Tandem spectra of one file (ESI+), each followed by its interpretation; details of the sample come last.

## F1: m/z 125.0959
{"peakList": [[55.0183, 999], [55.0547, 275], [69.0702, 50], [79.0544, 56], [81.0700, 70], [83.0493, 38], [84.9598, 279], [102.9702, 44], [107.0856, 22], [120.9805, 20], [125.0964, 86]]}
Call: Ion formula C8H13O+; adduct and structure open. Elutes at 373 s.
Fragment ions: m/z 125.0964 C8H13O+ precursor; m/z 81.0700 C6H9+ (C2H4O lost); m/z 79.0544 C6H7+ (C2H6O lost); m/z 69.0702 C5H9+ (C3H4O lost); m/z 55.0547 C4H7+ (C4H6O lost); m/z 55.0183 C3H3O+ (C5H10 lost)

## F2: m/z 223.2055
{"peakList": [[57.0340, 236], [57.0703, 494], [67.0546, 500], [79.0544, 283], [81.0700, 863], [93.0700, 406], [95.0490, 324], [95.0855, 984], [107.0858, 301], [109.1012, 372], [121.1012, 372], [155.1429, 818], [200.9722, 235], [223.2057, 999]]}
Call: Ion formula C15H27O+; adduct and structure open. Elutes at 373 s.
Fragment ions: m/z 223.2057 C15H27O+ precursor; m/z 155.1429 C10H19O+ (C5H8 lost); m/z 121.1012 C9H13+ (C6H14O lost); m/z 109.1012 C8H13+ (C7H14O lost); m/z 107.0858 C8H11+ (C7H16O lost); m/z 95.0855 C7H11+ (C8H16O lost); m/z 95.0490 C6H7O+ (C9H20 lost); m/z 93.0700 C7H9+ (C8H18O lost); m/z 81.0700 C6H9+ (C9H18O lost); m/z 79.0544 C6H7+ (C9H20O lost); m/z 67.0546 C5H7+ (C10H20O lost); m/z 57.0703 C4H9+ (C11H18O lost); m/z 57.0340 C3H5O+ (C12H22 lost)

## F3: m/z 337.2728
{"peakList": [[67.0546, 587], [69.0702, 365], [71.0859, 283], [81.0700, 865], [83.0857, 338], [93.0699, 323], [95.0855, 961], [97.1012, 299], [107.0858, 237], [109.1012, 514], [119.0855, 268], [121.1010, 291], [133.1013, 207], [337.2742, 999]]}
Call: Ion formula C21H37O3+; adduct and structure open. Elutes at 375 s.
Fragment ions: m/z 337.2742 C21H37O3+ precursor; m/z 133.1013 C10H13+; m/z 121.1010 C9H13+; m/z 119.0855 C9H11+; m/z 109.1012 C8H13+; m/z 107.0858 C8H11+; m/z 97.1012 C7H13+; m/z 95.0855 C7H11+; m/z 93.0699 C7H9+; m/z 83.0857 C6H11+; m/z 81.0700 C6H9+; m/z 71.0859 C5H11+; m/z 69.0702 C5H9+; m/z 67.0546 C5H7+

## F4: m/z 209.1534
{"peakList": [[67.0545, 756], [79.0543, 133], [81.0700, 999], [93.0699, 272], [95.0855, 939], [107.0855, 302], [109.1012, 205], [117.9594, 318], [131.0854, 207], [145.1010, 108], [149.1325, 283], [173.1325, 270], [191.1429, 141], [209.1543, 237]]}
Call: Ion formula C13H21O2+; adduct and structure open. Elutes at 380 s.
Fragment ions: m/z 209.1543 C13H21O2+ precursor; m/z 191.1429 C13H19O+ (H2O lost); m/z 173.1325 C13H17+ (2 H2O lost); m/z 149.1325 C11H17+ (C2H4O2 lost); m/z 145.1010 C11H13+ (C2H8O2 lost); m/z 131.0854 C10H11+ (C3H10O2 lost); m/z 109.1012 C8H13+ (C5H8O2 lost); m/z 107.0855 C8H11+ (C5H10O2 lost); m/z 95.0855 C7H11+ (C6H10O2 lost); m/z 93.0699 C7H9+ (C6H12O2 lost); m/z 81.0700 C6H9+ (C7H12O2 lost); m/z 79.0543 C6H7+ (C7H14O2 lost); m/z 67.0545 C5H7+ (C8H14O2 lost)

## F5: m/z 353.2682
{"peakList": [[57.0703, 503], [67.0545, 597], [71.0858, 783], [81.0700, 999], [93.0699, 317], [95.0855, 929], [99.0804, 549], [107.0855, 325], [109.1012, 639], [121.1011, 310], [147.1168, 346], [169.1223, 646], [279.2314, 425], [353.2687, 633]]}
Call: Ion formula C21H37O4+; adduct and structure open. Elutes at 381 s.
Fragment ions: m/z 353.2687 C21H37O4+ precursor; m/z 279.2314 C18H31O2+ (C3H6O2 lost); m/z 169.1223 C10H17O2+ (C11H20O2 lost); m/z 147.1168 C11H15+; m/z 121.1011 C9H13+; m/z 109.1012 C8H13+; m/z 107.0855 C8H11+; m/z 99.0804 C6H11O+; m/z 95.0855 C7H11+; m/z 93.0699 C7H9+; m/z 81.0700 C6H9+; m/z 71.0858 C5H11+; m/z 67.0545 C5H7+; m/z 57.0703 C4H9+

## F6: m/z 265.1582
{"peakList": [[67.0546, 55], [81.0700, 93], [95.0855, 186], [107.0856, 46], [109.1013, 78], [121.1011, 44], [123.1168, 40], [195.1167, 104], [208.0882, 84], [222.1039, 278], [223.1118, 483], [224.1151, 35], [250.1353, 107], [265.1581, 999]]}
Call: Ion formula C19H21O+; adduct and structure open. Elutes at 381 s.
Fragment ions: m/z 265.1581 C19H21O+ precursor; m/z 250.1353 C18H18O+•; m/z 223.1118 C16H15O+ (C3H6 lost); m/z 222.1039 C16H14O+•; m/z 208.0882 C15H12O+•; m/z 195.1167 C15H15+ (C4H6O lost); m/z 123.1168 C9H15+ (C10H6O lost); m/z 121.1011 C9H13+ (C10H8O lost); m/z 109.1013 C8H13+ (C11H8O lost); m/z 107.0856 C8H11+ (C11H10O lost); m/z 95.0855 C7H11+ (C12H10O lost); m/z 81.0700 C6H9+ (C13H12O lost); m/z 67.0546 C5H7+ (C14H14O lost)

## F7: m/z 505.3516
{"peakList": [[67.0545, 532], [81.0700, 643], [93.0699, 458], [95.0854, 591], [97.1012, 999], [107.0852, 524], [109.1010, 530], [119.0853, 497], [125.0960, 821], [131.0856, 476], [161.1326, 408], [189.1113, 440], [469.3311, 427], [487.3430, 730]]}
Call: Ion formula C30H49O6+; adduct and structure open. Elutes at 388 s.
Fragment ions: m/z 487.3430 C30H47O5+ (H2O lost); m/z 469.3311 C30H45O4+ (2 H2O lost); m/z 189.1113 C9H17O4+; m/z 161.1326 C12H17+; m/z 131.0856 C10H11+; m/z 125.0960 C8H13O+; m/z 119.0853 C9H11+; m/z 109.1010 C8H13+; m/z 107.0852 C8H11+; m/z 97.1012 C7H13+; m/z 95.0854 C7H11+; m/z 93.0699 C7H9+; m/z 81.0700 C6H9+; m/z 67.0545 C5H7+

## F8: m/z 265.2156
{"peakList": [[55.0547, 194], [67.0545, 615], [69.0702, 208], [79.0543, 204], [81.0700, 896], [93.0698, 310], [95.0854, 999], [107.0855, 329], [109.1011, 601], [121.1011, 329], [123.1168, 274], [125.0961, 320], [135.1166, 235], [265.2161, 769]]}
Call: Ion formula C17H29O2+; adduct and structure open. Likely class: Fatty Acyls. Elutes at 389 s.
Fragment ions: m/z 265.2161 C17H29O2+ precursor; m/z 135.1166 C10H15+ (C7H14O2 lost); m/z 125.0961 C8H13O+ (C9H16O lost); m/z 123.1168 C9H15+ (C8H14O2 lost); m/z 121.1011 C9H13+ (C8H16O2 lost); m/z 109.1011 C8H13+ (C9H16O2 lost); m/z 107.0855 C8H11+ (C9H18O2 lost); m/z 95.0854 C7H11+ (C10H18O2 lost); m/z 93.0698 C7H9+ (C10H20O2 lost); m/z 81.0700 C6H9+ (C11H20O2 lost); m/z 79.0543 C6H7+ (C11H22O2 lost); m/z 69.0702 C5H9+ (C12H20O2 lost); m/z 67.0545 C5H7+ (C12H22O2 lost); m/z 55.0547 C4H7+

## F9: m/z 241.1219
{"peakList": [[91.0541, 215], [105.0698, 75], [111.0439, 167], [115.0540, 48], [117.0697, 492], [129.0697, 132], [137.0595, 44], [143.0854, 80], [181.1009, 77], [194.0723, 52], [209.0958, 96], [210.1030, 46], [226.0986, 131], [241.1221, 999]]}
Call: Ion formula C16H17O2+; adduct and structure open. Elutes at 392 s.
Fragment ions: m/z 241.1221 C16H17O2+ precursor; m/z 226.0986 C15H14O2+•; m/z 209.0958 C15H13O+ (CH4O lost); m/z 194.0723 C14H10O+•; m/z 181.1009 C14H13+ (C2H4O2 lost); m/z 143.0854 C11H11+ (C5H6O2 lost); m/z 137.0595 C8H9O2+ (C8H8 lost); m/z 129.0697 C10H9+ (C6H8O2 lost); m/z 117.0697 C9H9+ (C7H8O2 lost); m/z 115.0540 C9H7+ (C7H10O2 lost); m/z 111.0439 C6H7O2+ (C10H10 lost); m/z 105.0698 C8H9+ (C8H8O2 lost); m/z 91.0541 C7H7+ (C9H10O2 lost)

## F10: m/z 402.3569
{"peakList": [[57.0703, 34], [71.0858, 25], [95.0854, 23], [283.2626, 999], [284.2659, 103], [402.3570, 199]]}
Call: Ion formula C23H48NO4+; adduct and structure open. Elutes at 393 s.
Fragment ions: m/z 402.3570 C23H48NO4+ precursor; m/z 283.2626 C18H35O2+ (C5H13NO2 lost)

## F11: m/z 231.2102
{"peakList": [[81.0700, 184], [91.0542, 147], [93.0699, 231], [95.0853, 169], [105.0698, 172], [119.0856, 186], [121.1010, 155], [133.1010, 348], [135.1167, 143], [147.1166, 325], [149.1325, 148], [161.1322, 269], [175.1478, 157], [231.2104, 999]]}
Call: Ion formula C17H27+; adduct and structure open. Elutes at 393 s.
Fragment ions: m/z 231.2104 C17H27+ precursor; m/z 175.1478 C13H19+ (C4H8 lost); m/z 161.1322 C12H17+ (C5H10 lost); m/z 149.1325 C11H17+ (C6H10 lost); m/z 147.1166 C11H15+ (C6H12 lost); m/z 135.1167 C10H15+ (C7H12 lost); m/z 133.1010 C10H13+ (C7H14 lost); m/z 121.1010 C9H13+ (C8H14 lost); m/z 119.0856 C9H11+ (C8H16 lost); m/z 105.0698 C8H9+ (C9H18 lost); m/z 95.0853 C7H11+ (C10H16 lost); m/z 93.0699 C7H9+ (C10H18 lost); m/z 91.0542 C7H7+ (C10H20 lost); m/z 81.0700 C6H9+ (C11H18 lost)

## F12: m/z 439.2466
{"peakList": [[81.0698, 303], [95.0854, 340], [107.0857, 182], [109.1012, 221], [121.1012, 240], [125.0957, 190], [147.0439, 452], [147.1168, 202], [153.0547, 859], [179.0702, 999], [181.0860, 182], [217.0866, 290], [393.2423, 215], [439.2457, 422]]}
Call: Precursor ion composition C27H35O5+; no structure assigned. Elutes at 393 s.
Fragment ions: m/z 439.2457 C27H35O5+ precursor; m/z 393.2423 C26H33O3+ (CH2O2 lost); m/z 217.0866 C13H13O3+; m/z 181.0860 C10H13O3+; m/z 179.0702 C10H11O3+; m/z 153.0547 C8H9O3+; m/z 147.1168 C11H15+; m/z 147.0439 C9H7O2+; m/z 125.0957 C8H13O+; m/z 121.1012 C9H13+; m/z 109.1012 C8H13+; m/z 107.0857 C8H11+; m/z 95.0854 C7H11+; m/z 81.0698 C6H9+

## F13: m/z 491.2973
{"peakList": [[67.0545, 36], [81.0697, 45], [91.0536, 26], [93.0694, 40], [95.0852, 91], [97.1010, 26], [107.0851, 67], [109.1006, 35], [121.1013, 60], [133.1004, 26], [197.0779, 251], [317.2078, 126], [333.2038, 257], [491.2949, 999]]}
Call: C26H44NaO7+; most likely C26H44O7 as [M+Na]+. No structure assigned. Elutes at 395 s.
Fragment ions: m/z 491.2949 C26H44NaO7+ precursor; m/z 333.2038 C18H30NaO4+ (C8H14O3 lost); m/z 317.2078 C18H30NaO3+ (C8H14O4 lost); m/z 197.0779 C8H14NaO4+; m/z 133.1004 C10H13+; m/z 121.1013 C9H13+; m/z 109.1006 C8H13+; m/z 107.0851 C8H11+; m/z 97.1010 C7H13+; m/z 95.0852 C7H11+; m/z 93.0694 C7H9+; m/z 91.0536 C7H7+; m/z 81.0697 C6H9+; m/z 67.0545 C5H7+

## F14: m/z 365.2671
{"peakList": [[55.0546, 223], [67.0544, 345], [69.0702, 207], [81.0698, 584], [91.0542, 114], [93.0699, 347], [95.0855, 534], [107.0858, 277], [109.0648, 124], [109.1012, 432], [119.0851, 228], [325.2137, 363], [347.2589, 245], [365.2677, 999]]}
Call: Ion formula C22H37O4+; adduct and structure open. Elutes at 397 s.
Fragment ions: m/z 365.2677 C22H37O4+ precursor; m/z 347.2589 C22H35O3+ (H2O lost); m/z 119.0851 C9H11+; m/z 109.1012 C8H13+; m/z 109.0648 C7H9O+; m/z 107.0858 C8H11+; m/z 95.0855 C7H11+; m/z 93.0699 C7H9+; m/z 91.0542 C7H7+; m/z 81.0698 C6H9+; m/z 69.0702 C5H9+; m/z 67.0544 C5H7+; m/z 55.0546 C4H7+

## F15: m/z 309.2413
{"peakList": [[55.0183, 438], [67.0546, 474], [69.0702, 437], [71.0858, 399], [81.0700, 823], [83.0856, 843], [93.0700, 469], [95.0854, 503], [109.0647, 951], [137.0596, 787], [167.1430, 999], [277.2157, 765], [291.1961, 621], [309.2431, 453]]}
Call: C19H33O3+; most likely C19H32O3 as [M+H]+. No structure assigned. Elutes at 399 s.
Fragment ions: m/z 309.2431 C19H33O3+ precursor; m/z 277.2157 C18H29O2+ (CH4O lost); m/z 167.1430 C11H19O+ (C8H14O2 lost); m/z 137.0596 C8H9O2+ (C11H24O lost); m/z 109.0647 C7H9O+; m/z 95.0854 C7H11+; m/z 93.0700 C7H9+; m/z 83.0856 C6H11+; m/z 81.0700 C6H9+; m/z 71.0858 C5H11+; m/z 69.0702 C5H9+; m/z 67.0546 C5H7+; m/z 55.0183 C3H3O+

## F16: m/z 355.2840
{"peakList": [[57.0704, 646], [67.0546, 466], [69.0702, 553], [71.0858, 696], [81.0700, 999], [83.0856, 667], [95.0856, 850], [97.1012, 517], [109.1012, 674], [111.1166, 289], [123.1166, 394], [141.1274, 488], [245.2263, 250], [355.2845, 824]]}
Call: Ion formula C21H39O4+; adduct and structure open. Elutes at 403 s.
Fragment ions: m/z 355.2845 C21H39O4+ precursor; m/z 245.2263 C18H29+ (C3H10O4 lost); m/z 141.1274 C9H17O+; m/z 123.1166 C9H15+; m/z 111.1166 C8H15+; m/z 109.1012 C8H13+; m/z 97.1012 C7H13+; m/z 95.0856 C7H11+; m/z 83.0856 C6H11+; m/z 81.0700 C6H9+; m/z 71.0858 C5H11+; m/z 69.0702 C5H9+; m/z 67.0546 C5H7+; m/z 57.0704 C4H9+

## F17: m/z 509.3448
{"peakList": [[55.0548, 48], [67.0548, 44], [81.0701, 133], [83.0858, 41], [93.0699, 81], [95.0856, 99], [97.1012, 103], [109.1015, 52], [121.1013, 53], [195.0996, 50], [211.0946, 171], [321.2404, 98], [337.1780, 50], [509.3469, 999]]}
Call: C27H50NaO7+; most likely C27H50O7 as [M+Na]+. No structure assigned. Elutes at 406 s.
Fragment ions: m/z 509.3469 C27H50NaO7+ precursor; m/z 321.2404 C18H34NaO3+ (C9H16O4 lost); m/z 211.0946 C9H16NaO4+; m/z 195.0996 C9H16NaO3+; m/z 121.1013 C9H13+; m/z 109.1015 C8H13+; m/z 97.1012 C7H13+; m/z 95.0856 C7H11+; m/z 93.0699 C7H9+; m/z 83.0858 C6H11+; m/z 81.0701 C6H9+; m/z 67.0548 C5H7+; m/z 55.0548 C4H7+

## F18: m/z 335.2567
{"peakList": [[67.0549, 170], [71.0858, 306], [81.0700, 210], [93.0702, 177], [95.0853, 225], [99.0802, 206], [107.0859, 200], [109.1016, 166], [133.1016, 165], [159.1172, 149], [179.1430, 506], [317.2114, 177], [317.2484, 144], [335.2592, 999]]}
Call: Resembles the [M+H-H2O]+ spectrum of FA 18:3;O (m/z 277.2162); the precursor differs by +C3H6O. That gives C21H35O3+. Treat the relationship as a lead only. Elutes at 407 s.
Fragment ions: m/z 335.2592 C21H35O3+ precursor; m/z 179.1430 C12H19O+ (C9H16O2 lost); m/z 159.1172 C12H15+ (C9H20O3 lost); m/z 133.1016 C10H13+; m/z 109.1016 C8H13+; m/z 107.0859 C8H11+; m/z 99.0802 C6H11O+; m/z 95.0853 C7H11+; m/z 93.0702 C7H9+; m/z 81.0700 C6H9+; m/z 71.0858 C5H11+; m/z 67.0549 C5H7+

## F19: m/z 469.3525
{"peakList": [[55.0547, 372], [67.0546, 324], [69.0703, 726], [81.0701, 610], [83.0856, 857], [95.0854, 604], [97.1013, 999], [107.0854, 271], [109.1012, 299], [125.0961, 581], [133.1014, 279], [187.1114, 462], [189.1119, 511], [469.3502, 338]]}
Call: Best ion formula, uncertain: C27H49O6+. Another ion of the same compound would help confirm this. Elutes at 408 s.
Fragment ions: m/z 469.3502 C27H49O6+ precursor; m/z 189.1119 C9H17O4+; m/z 187.1114 C13H15O+; m/z 133.1014 C10H13+; m/z 125.0961 C8H13O+; m/z 109.1012 C8H13+; m/z 107.0854 C8H11+; m/z 97.1013 C7H13+; m/z 95.0854 C7H11+; m/z 83.0856 C6H11+; m/z 81.0701 C6H9+; m/z 69.0703 C5H9+; m/z 67.0546 C5H7+; m/z 55.0547 C4H7+

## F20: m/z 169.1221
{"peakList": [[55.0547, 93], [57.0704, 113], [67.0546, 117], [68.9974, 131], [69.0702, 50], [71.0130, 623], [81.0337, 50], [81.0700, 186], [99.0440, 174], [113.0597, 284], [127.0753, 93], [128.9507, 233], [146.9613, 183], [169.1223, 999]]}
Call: C10H17O2+; most likely C10H16O2 as [M+H]+. No structure assigned. Elutes at 408 s.
Fragment ions: m/z 169.1223 C10H17O2+ precursor; m/z 127.0753 C7H11O2+ (C3H6 lost); m/z 113.0597 C6H9O2+ (C4H8 lost); m/z 99.0440 C5H7O2+ (C5H10 lost); m/z 81.0700 C6H9+ (C4H8O2 lost); m/z 81.0337 C5H5O+ (C5H12O lost); m/z 71.0130 C3H3O2+ (C7H14 lost); m/z 69.0702 C5H9+ (C5H8O2 lost); m/z 68.9974 C3HO2+ (C7H16 lost); m/z 67.0546 C5H7+ (C5H10O2 lost); m/z 57.0704 C4H9+ (C6H8O2 lost); m/z 55.0547 C4H7+ (C6H10O2 lost)

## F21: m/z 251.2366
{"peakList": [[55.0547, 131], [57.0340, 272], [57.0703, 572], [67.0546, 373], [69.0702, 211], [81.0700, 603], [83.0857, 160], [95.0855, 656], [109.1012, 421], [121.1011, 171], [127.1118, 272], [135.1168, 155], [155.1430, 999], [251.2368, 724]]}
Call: C17H31O+; most likely C17H30O as [M+H]+. No structure assigned. Likely class: Organooxygen compounds. Elutes at 409 s.
Ranked candidates for C17H30O [M+H]+: CCCCCCCCC(=O)C=CC1CCCCC1 (in silico), p=11%; none of these, p=89%
Fragment ions: m/z 251.2368 C17H31O+ precursor; m/z 155.1430 C10H19O+ (C7H12 lost); m/z 135.1168 C10H15+ (C7H16O lost); m/z 127.1118 C8H15O+ (C9H16 lost); m/z 121.1011 C9H13+ (C8H18O lost); m/z 109.1012 C8H13+ (C9H18O lost); m/z 95.0855 C7H11+ (C10H20O lost); m/z 83.0857 C6H11+ (C11H20O lost); m/z 81.0700 C6H9+ (C11H22O lost); m/z 69.0702 C5H9+ (C12H22O lost); m/z 67.0546 C5H7+ (C12H24O lost); m/z 57.0703 C4H9+ (C13H22O lost); m/z 57.0340 C3H5O+ (C14H26 lost); m/z 55.0547 C4H7+ (C13H24O lost)

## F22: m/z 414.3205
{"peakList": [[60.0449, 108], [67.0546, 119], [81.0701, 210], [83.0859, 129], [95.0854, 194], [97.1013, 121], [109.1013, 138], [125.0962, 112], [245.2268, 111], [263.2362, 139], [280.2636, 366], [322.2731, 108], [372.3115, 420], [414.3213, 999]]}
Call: Ion formula C23H44NO5+; adduct and structure open. Elutes at 410 s.
Fragment ions: m/z 414.3213 C23H44NO5+ precursor; m/z 372.3115 C21H42NO4+ (C2H2O lost); m/z 322.2731 C20H36NO2+ (C3H8O3 lost); m/z 280.2636 C18H34NO+ (C5H10O4 lost); m/z 263.2362 C18H31O+ (C5H13NO4 lost); m/z 125.0962 C8H13O+; m/z 109.1013 C8H13+; m/z 97.1013 C7H13+; m/z 95.0854 C7H11+; m/z 83.0859 C6H11+; m/z 81.0701 C6H9+; m/z 67.0546 C5H7+; m/z 60.0449 C2H6NO+

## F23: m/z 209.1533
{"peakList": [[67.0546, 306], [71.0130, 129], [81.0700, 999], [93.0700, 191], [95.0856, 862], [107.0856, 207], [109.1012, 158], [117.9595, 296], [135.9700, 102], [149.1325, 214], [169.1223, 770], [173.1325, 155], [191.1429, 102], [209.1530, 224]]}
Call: Ion formula C13H21O2+; adduct and structure open. Elutes at 410 s.
Fragment ions: m/z 209.1530 C13H21O2+ precursor; m/z 191.1429 C13H19O+ (H2O lost); m/z 173.1325 C13H17+ (2 H2O lost); m/z 169.1223 C10H17O2+ (C3H4 lost); m/z 149.1325 C11H17+ (C2H4O2 lost); m/z 109.1012 C8H13+ (C5H8O2 lost); m/z 107.0856 C8H11+ (C5H10O2 lost); m/z 95.0856 C7H11+ (C6H10O2 lost); m/z 93.0700 C7H9+ (C6H12O2 lost); m/z 81.0700 C6H9+ (C7H12O2 lost); m/z 71.0130 C3H3O2+ (C10H18 lost); m/z 67.0546 C5H7+ (C8H14O2 lost)

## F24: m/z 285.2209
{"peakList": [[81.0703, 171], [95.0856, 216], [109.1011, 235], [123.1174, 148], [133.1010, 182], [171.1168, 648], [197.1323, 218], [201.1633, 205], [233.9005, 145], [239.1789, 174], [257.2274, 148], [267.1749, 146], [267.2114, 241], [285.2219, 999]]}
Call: Ion formula C20H29O+; adduct and structure open. Elutes at 411 s.
Fragment ions: m/z 285.2219 C20H29O+ precursor; m/z 267.2114 C20H27+ (H2O lost); m/z 239.1789 C18H23+ (C2H6O lost); m/z 201.1633 C15H21+ (C5H8O lost); m/z 197.1323 C15H17+ (C5H12O lost); m/z 171.1168 C13H15+ (C7H14O lost); m/z 133.1010 C10H13+ (C10H16O lost); m/z 123.1174 C9H15+ (C11H14O lost); m/z 109.1011 C8H13+ (C12H16O lost); m/z 95.0856 C7H11+ (C13H18O lost); m/z 81.0703 C6H9+

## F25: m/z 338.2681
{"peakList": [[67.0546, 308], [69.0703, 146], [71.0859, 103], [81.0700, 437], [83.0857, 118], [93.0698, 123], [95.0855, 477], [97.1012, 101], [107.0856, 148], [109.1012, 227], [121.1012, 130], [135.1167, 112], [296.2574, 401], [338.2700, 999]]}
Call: Ion formula C20H36NO3+; adduct and structure open. Elutes at 412 s.
Fragment ions: m/z 338.2700 C20H36NO3+ precursor; m/z 296.2574 C18H34NO2+ (C2H2O lost); m/z 135.1167 C10H15+; m/z 121.1012 C9H13+; m/z 109.1012 C8H13+; m/z 107.0856 C8H11+; m/z 97.1012 C7H13+; m/z 95.0855 C7H11+; m/z 93.0698 C7H9+; m/z 83.0857 C6H11+; m/z 81.0700 C6H9+; m/z 71.0859 C5H11+; m/z 69.0703 C5H9+; m/z 67.0546 C5H7+

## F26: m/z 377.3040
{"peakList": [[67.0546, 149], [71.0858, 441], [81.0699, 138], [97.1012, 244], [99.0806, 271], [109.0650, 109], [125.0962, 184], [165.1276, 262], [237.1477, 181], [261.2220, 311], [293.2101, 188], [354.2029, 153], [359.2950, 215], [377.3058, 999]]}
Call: Ion formula C24H41O3+; adduct and structure open. Elutes at 413 s.
Fragment ions: m/z 377.3058 C24H41O3+ precursor; m/z 359.2950 C24H39O2+ (H2O lost); m/z 293.2101 C18H29O3+ (C6H12 lost); m/z 261.2220 C18H29O+ (C6H12O2 lost); m/z 237.1477 C14H21O3+ (C10H20 lost); m/z 165.1276 C11H17O+; m/z 125.0962 C8H13O+; m/z 109.0650 C7H9O+; m/z 99.0806 C6H11O+; m/z 97.1012 C7H13+; m/z 81.0699 C6H9+; m/z 71.0858 C5H11+; m/z 67.0546 C5H7+

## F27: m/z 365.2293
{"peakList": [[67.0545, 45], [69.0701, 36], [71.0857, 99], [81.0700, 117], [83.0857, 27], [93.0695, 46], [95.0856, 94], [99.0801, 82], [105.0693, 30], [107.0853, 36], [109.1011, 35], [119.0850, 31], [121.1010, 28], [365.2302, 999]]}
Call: Ion formula C19H34NaO5+; adduct and structure open. Another ion of the same compound would help confirm this. Elutes at 413 s.
Fragment ions: m/z 365.2302 C19H34NaO5+ precursor; m/z 121.1010 C9H13+; m/z 119.0850 C9H11+; m/z 109.1011 C8H13+; m/z 107.0853 C8H11+; m/z 105.0693 C8H9+; m/z 99.0801 C6H11O+; m/z 95.0856 C7H11+; m/z 93.0695 C7H9+; m/z 83.0857 C6H11+; m/z 81.0700 C6H9+; m/z 71.0857 C5H11+; m/z 69.0701 C5H9+; m/z 67.0545 C5H7+

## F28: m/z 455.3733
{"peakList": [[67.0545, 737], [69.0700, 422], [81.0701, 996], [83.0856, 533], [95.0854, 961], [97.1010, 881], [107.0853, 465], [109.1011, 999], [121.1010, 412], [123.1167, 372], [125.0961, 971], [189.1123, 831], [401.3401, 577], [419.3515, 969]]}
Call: Ion C27H51O5+; neutral C27H50O5, RDBE 3; structure open. Elutes at 414 s.
Fragment ions: m/z 419.3515 C27H47O3+ (2 H2O lost); m/z 401.3401 C27H45O2+ (3 H2O lost); m/z 189.1123 C9H17O4+; m/z 125.0961 C8H13O+; m/z 123.1167 C9H15+; m/z 121.1010 C9H13+; m/z 109.1011 C8H13+; m/z 107.0853 C8H11+; m/z 97.1010 C7H13+; m/z 95.0854 C7H11+; m/z 83.0856 C6H11+; m/z 81.0701 C6H9+; m/z 69.0700 C5H9+; m/z 67.0545 C5H7+

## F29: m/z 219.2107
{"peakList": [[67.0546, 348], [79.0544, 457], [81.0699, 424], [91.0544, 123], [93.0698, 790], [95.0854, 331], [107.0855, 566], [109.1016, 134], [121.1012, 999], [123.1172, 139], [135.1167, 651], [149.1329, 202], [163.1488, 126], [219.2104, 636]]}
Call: Ion formula C16H27+; adduct and structure open. Elutes at 415 s.
Fragment ions: m/z 219.2104 C16H27+ precursor; m/z 163.1488 C12H19+ (C4H8 lost); m/z 149.1329 C11H17+ (C5H10 lost); m/z 135.1167 C10H15+ (C6H12 lost); m/z 123.1172 C9H15+ (C7H12 lost); m/z 121.1012 C9H13+ (C7H14 lost); m/z 109.1016 C8H13+ (C8H14 lost); m/z 107.0855 C8H11+ (C8H16 lost); m/z 95.0854 C7H11+ (C9H16 lost); m/z 93.0698 C7H9+ (C9H18 lost); m/z 91.0544 C7H7+ (C9H20 lost); m/z 81.0699 C6H9+ (C10H18 lost); m/z 79.0544 C6H7+ (C10H20 lost); m/z 67.0546 C5H7+ (C11H20 lost)

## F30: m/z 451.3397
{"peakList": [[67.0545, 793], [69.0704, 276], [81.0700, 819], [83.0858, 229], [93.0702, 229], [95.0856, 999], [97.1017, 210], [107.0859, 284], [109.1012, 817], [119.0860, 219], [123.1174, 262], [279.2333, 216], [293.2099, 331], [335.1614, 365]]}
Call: Ion formula C27H47O5+; adduct and structure open. Elutes at 415 s.
Fragment ions: m/z 123.1174 C9H15+; m/z 119.0860 C9H11+; m/z 109.1012 C8H13+; m/z 107.0859 C8H11+; m/z 97.1017 C7H13+; m/z 95.0856 C7H11+; m/z 93.0702 C7H9+; m/z 83.0858 C6H11+; m/z 81.0700 C6H9+; m/z 69.0704 C5H9+; m/z 67.0545 C5H7+

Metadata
Mass spectrometer: Q Exactive
Preparation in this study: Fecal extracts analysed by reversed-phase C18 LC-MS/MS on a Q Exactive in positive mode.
Run type: medium control
Dataset: ONR Primary - Rat - fecal
Tags: ONR, Stool, metabolomics, sleep, GNPS
